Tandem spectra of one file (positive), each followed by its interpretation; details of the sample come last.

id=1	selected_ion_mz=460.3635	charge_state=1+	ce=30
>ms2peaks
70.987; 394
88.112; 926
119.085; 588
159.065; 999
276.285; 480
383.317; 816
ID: Ion formula C25H50NO6+; adduct and structure open. Confidence 0.96. Elutes at 10.0 min.
Peak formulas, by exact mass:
- 119.085 C9H11+
- 159.065 C7H11O4+

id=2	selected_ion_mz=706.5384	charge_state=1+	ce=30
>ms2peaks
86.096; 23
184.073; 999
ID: Ion C38H77NO8P+, likely [M+H]+ of C38H76NO8P; structure open. Likely class: Glycerophospholipids. Confidence 0.97. Elutes at 9.7 min.
Peak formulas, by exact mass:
- 184.073 C5H15NO4P+

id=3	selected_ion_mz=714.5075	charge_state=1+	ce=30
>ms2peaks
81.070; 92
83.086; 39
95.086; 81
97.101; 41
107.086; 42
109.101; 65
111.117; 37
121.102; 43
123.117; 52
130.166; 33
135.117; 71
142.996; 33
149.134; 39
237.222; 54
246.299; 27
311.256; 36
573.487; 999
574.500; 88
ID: [M+H]+ of PE 34:3, C39H72NO8P (rule-based lipid annotation). Only the total of carbons and double bonds is known. Elutes at 9.8 min.
Peak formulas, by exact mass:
- 81.070 C6H9+
- 95.086 C7H11+
- 97.101 C7H13+
- 107.086 C8H11+
- 109.101 C8H13+
- 121.102 C9H13+
- 123.117 C9H15+
- 135.117 C10H15+
- 237.222 C16H29O+
- 573.487 C37H65O4+

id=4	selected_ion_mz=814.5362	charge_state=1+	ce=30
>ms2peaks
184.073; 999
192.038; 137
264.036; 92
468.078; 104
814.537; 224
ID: Ion formula C45H78NNaO8P+; adduct and structure open. Likely class: Glycerophospholipids. Another ion of the same compound would help confirm this. Confidence 0.97. Elutes at 9.9 min.
Peak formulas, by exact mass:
- 192.038 C4H12NNaO4P+
- 814.537 C45H78NNaO8P+ precursor

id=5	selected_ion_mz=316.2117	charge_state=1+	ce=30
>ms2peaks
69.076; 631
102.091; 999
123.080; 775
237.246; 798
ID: Ion formula C16H30NO5+; adduct and structure open. Confidence 0.90. Elutes at 9.9 min.
Peak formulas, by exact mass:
- 102.091 C5H12NO+
- 123.080 C8H11O+

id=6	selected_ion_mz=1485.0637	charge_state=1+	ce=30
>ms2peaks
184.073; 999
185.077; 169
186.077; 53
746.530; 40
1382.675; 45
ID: No annotation. Elutes at 10.1 min.

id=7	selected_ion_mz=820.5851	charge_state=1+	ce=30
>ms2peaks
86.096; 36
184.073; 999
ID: Ion C47H83NO8P+, likely [M+H]+ of C47H82NO8P; structure open. Likely class: Glycerophospholipids. Confidence 0.96. Elutes at 9.8 min.
Peak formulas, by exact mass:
- 184.073 C5H15NO4P+

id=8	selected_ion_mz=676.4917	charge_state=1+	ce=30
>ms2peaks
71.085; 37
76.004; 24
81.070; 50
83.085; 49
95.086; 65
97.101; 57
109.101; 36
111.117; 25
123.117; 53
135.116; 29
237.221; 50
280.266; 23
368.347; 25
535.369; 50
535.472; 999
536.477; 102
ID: Fragments are those of a phosphatidylethanolamine. Mass fits PE 31:1, C36H70NO8P, as [M+H]+. Elutes at 9.9 min.
Peak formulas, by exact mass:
- 81.070 C6H9+
- 83.085 C6H11+
- 95.086 C7H11+
- 97.101 C7H13+
- 123.117 C9H15+
- 237.221 C16H29O+
- 535.472 C34H63O4+

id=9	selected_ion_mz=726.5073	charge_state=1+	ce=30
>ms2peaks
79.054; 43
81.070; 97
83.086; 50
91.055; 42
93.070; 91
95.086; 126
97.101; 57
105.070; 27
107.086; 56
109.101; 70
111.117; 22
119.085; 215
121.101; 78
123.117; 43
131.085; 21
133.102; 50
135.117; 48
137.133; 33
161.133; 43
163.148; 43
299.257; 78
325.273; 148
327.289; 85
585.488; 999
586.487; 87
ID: Fragments are those of a phosphatidylethanolamine. Mass fits PE 35:4, C40H72NO8P, as [M+H]+. Elutes at 10.0 min.
Peak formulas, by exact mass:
- 79.054 C6H7+
- 81.070 C6H9+
- 83.086 C6H11+
- 91.055 C7H7+
- 93.070 C7H9+
- 95.086 C7H11+
- 97.101 C7H13+
- 107.086 C8H11+
- 109.101 C8H13+
- 119.085 C9H11+
- 121.101 C9H13+
- 123.117 C9H15+
- 133.102 C10H13+
- 135.117 C10H15+
- 161.133 C12H17+
- 163.148 C12H19+
- 299.257 C18H35O3+
- 325.273 C20H37O3+
- 327.289 C20H39O3+
- 585.488 C38H65O4+

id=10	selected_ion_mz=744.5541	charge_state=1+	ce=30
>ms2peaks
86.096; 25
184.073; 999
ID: Ion C41H79NO8P+, likely [M+H]+ of C41H78NO8P; structure open. Likely class: Glycerophospholipids. Confidence 1.00. Elutes at 10.0 min.
Peak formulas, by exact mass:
- 184.073 C5H15NO4P+

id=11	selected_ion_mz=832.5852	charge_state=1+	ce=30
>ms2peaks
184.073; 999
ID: Ion C48H83NO8P+, likely [M+H]+ of C48H82NO8P; structure open. Likely class: Glycerophospholipids. Confidence 0.99. Elutes at 9.9 min.
Peak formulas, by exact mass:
- 184.073 C5H15NO4P+

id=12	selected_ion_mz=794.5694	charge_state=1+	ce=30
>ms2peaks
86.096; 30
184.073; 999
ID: Ion C45H81NO8P+, likely [M+H]+ of C45H80NO8P; structure open. Likely class: Glycerophospholipids. Confidence 1.00. Elutes at 9.7 min.
Peak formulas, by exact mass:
- 184.073 C5H15NO4P+

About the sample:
Source: Caenorhabditis elegans
Mass spectrometer: Thermo Orbitrap ID-X Tribrid
Run details: medium: NGM plates with OP50, 51 mM NaCl; time: day 1 adult; genotype: osm-8(dr170) ptr-23(dr180) double mutant; material: whole worms (day 1 adults); method: positive mode lipidomics, C18; chromatography: Reversed phase; Thermo Accucore Vanquish C18+ UHPLC (100 x 2.1mm, 1.5um)
Data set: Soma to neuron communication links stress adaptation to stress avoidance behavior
